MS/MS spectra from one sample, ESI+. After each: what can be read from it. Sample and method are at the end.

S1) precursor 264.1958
++ [5-25%]: 58.0659 [C3H8N+]
+++ [25-60%]: 172.1332 [C9H18NO2+]
++++ [60-100%]: 91.0547 [C7H7+], 264.1958 [C16H26NO2+ (precursor)]
Annotation: Likely formula C16H26NO2 ([M]+, ion C16H26NO2+). Likely class: Benzene and substituted derivatives. tR 4.2 min.
Candidates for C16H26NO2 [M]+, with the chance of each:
- C[N+](C)(CCCCCCC(=O)O)Cc1ccccc1 (in silico) 18%
- none of these 82%

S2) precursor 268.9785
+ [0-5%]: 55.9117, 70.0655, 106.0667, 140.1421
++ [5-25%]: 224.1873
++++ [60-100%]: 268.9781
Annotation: Not annotated. tR 3.5 min.

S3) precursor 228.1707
+ [0-5%]: 57.0707, 60.0450 [C2H6NO+], 98.0605 [C5H8NO+]
++ [5-25%]: 72.0450 [C3H6NO+], 127.0867 [C6H11N2O+], 186.1603 [C9H20N3O+]
+++ [25-60%]: 72.0814 [C4H10N+], 114.0916 [C6H12NO+]
++++ [60-100%]: 169.1336 [C9H17N2O+], 228.1707 [C11H22N3O2+ (precursor)]
Annotation: Ion formula C11H22N3O2+; adduct and structure open. tR 4.2 min.

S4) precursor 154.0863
+ [0-5%]: 68.9432, 109.9592, 127.0756, 136.0757
++ [5-25%]: 81.0704 [C6H9+], 116.9665
+++ [25-60%]: 109.0651 [C7H9O+], 154.0862 [C8H12NO2+ (precursor)]
++++ [60-100%]: 130.9820, 137.0598 [C8H9O2+]
Annotation: Ion formula C8H12NO2+; adduct and structure open. tR 4.0 min.

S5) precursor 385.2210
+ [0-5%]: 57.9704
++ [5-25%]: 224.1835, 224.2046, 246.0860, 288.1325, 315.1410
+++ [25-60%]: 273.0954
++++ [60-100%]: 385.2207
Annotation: Not annotated. tR 4.1 min.

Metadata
Organism: Desmonostoc sp. PCC 7906
MS platform: Q Exactive HF
Method: C18 reverse phase, positive ESI, Q Exactive HF
Material: culture supernatant (SPE)
Extract: solid-phase extraction of supernatant
Study: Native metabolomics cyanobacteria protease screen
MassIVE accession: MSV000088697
